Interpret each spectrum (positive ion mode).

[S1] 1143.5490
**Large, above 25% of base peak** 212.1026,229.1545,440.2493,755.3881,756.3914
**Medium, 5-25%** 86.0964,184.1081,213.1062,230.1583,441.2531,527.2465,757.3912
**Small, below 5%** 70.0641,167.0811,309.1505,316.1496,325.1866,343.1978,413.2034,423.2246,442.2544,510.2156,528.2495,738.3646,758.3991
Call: Unassigned. It comes off at 8.3 min.

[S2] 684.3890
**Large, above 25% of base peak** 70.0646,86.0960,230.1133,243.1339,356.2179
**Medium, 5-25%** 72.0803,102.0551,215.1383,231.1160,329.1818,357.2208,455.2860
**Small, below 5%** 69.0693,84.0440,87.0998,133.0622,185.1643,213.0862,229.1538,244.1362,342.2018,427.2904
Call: Likely formula C31H53N7O10 ([M+H]+, ion C31H54N7O10+). Class: Carboxylic acids and derivatives. It comes off at 8.2 min.
Peaks: 70.0646: C4H8N+; 72.0803: C4H10N+; 86.0960: C5H12N+; 102.0551: C4H8NO2+; 185.1643: C10H21N2O+; 213.0862: C9H13N2O4+; 215.1383: C10H19N2O3+; 230.1133: C9H16N3O4+; 243.1339: C11H19N2O4+; 356.2179: C17H30N3O5+

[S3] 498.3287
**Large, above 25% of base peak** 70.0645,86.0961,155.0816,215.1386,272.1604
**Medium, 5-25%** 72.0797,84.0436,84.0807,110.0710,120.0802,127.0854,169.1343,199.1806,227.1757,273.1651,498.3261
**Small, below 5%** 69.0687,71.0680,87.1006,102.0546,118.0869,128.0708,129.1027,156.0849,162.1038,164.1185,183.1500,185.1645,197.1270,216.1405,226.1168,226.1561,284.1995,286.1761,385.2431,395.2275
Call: Likely formula C24H43N5O6 ([M+H]+, ion C24H44N5O6+). Class: Polypeptides. It comes off at 8.3 min.
Peaks: 70.0645: C4H8N+; 84.0436: C4H6NO+; 84.0807: C5H10N+; 86.0961: C5H12N+; 102.0546: C4H8NO2+; 110.0710: C5H8N3+; 120.0802: C8H10N+; 155.0816: C7H11N2O2+; 169.1343: C9H17N2O+; 185.1645: C10H21N2O+; 199.1806: C11H23N2O+; 215.1386: C10H19N2O3+; 227.1757: C12H23N2O2+; 272.1604: C12H22N3O4+; 498.3261: C24H44N5O6+ (precursor)
Structure candidates for C24H43N5O6 [M+H]+, most likely first: 8% CC(C)CC(N)C(=O)NC(CC(C)C)C(=O)NCC(=O)N1CCCC1C(=O)NC(C(=O)O)C(C)C (in silico); 3% CCC(C)C(N)C(=O)NC(CC(C)C)C(=O)NCC(=O)N1CCCC1C(=O)NC(C(=O)O)C(C)C (in silico); 89% something else

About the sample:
Source: Pseudomonas aeruginosa
MS platform: timsTOF Pro
Sample: method: reversed-phase C18 LC-MS, ESI positive, timsTOF Pro; extract: methanol; material: bacterial cell pellet; strain: isolate MHH16798; time: grown to OD600 about 2; medium: LB medium
Title: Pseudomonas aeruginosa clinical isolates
Tags: Pseudomonas aeruginosa
